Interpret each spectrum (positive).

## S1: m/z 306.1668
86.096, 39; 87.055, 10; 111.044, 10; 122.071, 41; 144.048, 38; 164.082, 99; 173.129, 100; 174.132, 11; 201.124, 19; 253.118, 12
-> C12H24N3O6+; most likely C12H23N3O6 as [M+H]+. No structure assigned. Class: Polypeptides. Confidence 0.99. tR 0.5 min.
Annotated peaks: m/z 86.096 C5H12N+ | m/z 87.055 C3H7N2O+ | m/z 111.044 C6H7O2+ (loss of C6H17N3O4) | m/z 122.071 C6H8N3+ (loss of C6H16O6) | m/z 164.082 C8H10N3O+ (loss of C4H14O5) | m/z 173.129 C8H17N2O2+ (loss of C4H7NO4) | m/z 201.124 C9H17N2O3+ (loss of C3H7NO3) | m/z 253.118 C12H17N2O4+ (loss of 2 H2O + NH3)

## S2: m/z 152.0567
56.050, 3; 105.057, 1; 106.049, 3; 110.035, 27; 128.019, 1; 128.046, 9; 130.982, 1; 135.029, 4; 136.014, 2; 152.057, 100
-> Ion formula C5H6N5O+; adduct and structure open. Class: Imidazopyrimidines. Confidence 1.00. tR 0.5 min.
Annotated peaks: m/z 56.050 C3H6N+ (loss of C2N4O) | m/z 110.035 C4H4N3O+ (loss of CH2N2) | m/z 135.029 C5H3N4O+ (loss of NH3) | m/z 152.057 C5H6N5O+ precursor

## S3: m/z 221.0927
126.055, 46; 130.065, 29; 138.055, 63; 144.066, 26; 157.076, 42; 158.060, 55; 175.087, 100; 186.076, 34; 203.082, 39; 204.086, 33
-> C11H13N2O3+; most likely C11H12N2O3 as [M+H]+. No structure assigned. Confidence 0.77. tR 0.5 min.
Annotated peaks: m/z 126.055 C6H8NO2+ (loss of C5H5NO) | m/z 130.065 C9H8N+ (loss of C2H5NO3) | m/z 138.055 C7H8NO2+ (loss of C4H5NO) | m/z 144.066 C6H10NO3+ (loss of C5H3N) | m/z 157.076 C10H9N2+ (loss of CH2O2 + H2O) | m/z 158.060 C10H8NO+ (loss of CH5NO2) | m/z 175.087 C10H11N2O+ (loss of CH2O2) | m/z 203.082 C11H11N2O2+ (loss of H2O)

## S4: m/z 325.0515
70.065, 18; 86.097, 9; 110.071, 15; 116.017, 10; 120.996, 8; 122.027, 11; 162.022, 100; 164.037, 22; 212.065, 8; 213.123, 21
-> Formula C10H16N2O6S2, ion [M+H]+. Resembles N,N'-Diacetyl-L-cystine (CC(=O)NC(CSSCC(NC(C)=O)C(=O)O)C(=O)O) but not peak for peak; possibly an isomer. tR 0.8 min.
Annotated peaks: m/z 116.017 C4H6NOS+ | m/z 120.996 C3H5O3S+ | m/z 122.027 C3H8NO2S+ | m/z 162.022 C5H8NO3S+ (loss of C5H9NO3S) | m/z 164.037 C5H10NO3S+ (loss of C5H7NO3S)

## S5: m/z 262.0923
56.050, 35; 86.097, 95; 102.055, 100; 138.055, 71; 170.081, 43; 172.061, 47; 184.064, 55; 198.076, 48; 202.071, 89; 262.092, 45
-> Ion formula C10H16NO7+; adduct and structure open. Class: Carboxylic acids and derivatives. Confidence 1.00. tR 1.0 min.
Annotated peaks: m/z 56.050 C3H6N+ | m/z 86.097 C5H12N+ (loss of C5H4O7) | m/z 102.055 C4H8NO2+ (loss of C6H8O5) | m/z 138.055 C7H8NO2+ (loss of C3H8O5) | m/z 170.081 C8H12NO3+ (loss of C2H4O4) | m/z 172.061 C7H10NO4+ (loss of C3H6O3) | m/z 198.076 C9H12NO4+ (loss of CH2O2 + H2O) | m/z 202.071 C8H12NO5+ (loss of C2H4O2) | m/z 262.092 C10H16NO7+ precursor

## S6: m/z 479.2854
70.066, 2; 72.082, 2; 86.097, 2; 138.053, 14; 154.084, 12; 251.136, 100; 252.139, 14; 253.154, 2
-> Ion formula C22H40N4NaO6+; adduct and structure open. Confidence 0.97. tR 1.1 min.
Annotated peaks: m/z 138.053 C5H9NNaO2+ | m/z 154.084 C6H13NNaO2+

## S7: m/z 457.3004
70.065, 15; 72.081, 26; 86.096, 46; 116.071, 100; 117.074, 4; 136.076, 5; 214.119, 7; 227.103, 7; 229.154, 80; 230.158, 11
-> Ion formula C22H41N4O6+; adduct and structure open. Class: Carboxylic acids and derivatives. Confidence 0.99. tR 1.1 min.
Annotated peaks: m/z 70.065 C4H8N+ | m/z 72.081 C4H10N+ | m/z 86.096 C5H12N+ | m/z 116.071 C5H10NO2+ | m/z 136.076 C8H10NO+ | m/z 214.119 C9H16N3O3+ | m/z 227.103 C10H15N2O4+ | m/z 229.154 C11H21N2O3+

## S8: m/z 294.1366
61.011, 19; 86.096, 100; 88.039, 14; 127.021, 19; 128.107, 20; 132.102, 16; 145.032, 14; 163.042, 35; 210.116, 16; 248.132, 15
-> Formula C12H23NO5S ([M+H]+), rings plus double bonds: 2. No structure assigned. tR 1.4 min.
Annotated peaks: m/z 61.011 C2H5S+ | m/z 86.096 C5H12N+ | m/z 88.039 C3H6NO2+ | m/z 127.021 C6H7OS+ (loss of C6H17NO4) | m/z 128.107 C7H14NO+ (loss of C5H10O4S) | m/z 132.102 C6H14NO2+ (loss of C6H10O3S) | m/z 145.032 C6H9O2S+ (loss of C6H15NO3) | m/z 163.042 C6H11O3S+ (loss of C6H13NO2) | m/z 210.116 C8H20NO3S+ (loss of C4H4O2) | m/z 248.132 C11H22NO3S+ (loss of CH2O2)

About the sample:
Organism: Mus musculus
MS platform: Q-Exactive
Study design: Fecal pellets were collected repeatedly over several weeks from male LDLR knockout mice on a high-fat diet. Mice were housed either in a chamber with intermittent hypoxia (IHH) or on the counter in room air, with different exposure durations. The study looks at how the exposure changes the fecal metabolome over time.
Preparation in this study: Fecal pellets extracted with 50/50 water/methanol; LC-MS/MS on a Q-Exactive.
This injection: material: feces; dose: 4 weeks; cage: 10; medium: high-fat diet; setting: In chamber; latitude and longitude as deposited: 32.84 N, 117.26 W; time: collection 2; treatment: intermittent hypoxia (IHH); genotype: LDLR knockout; extract: 50/50 water/methanol
Project: Mouse Fecal Metabolites
MassIVE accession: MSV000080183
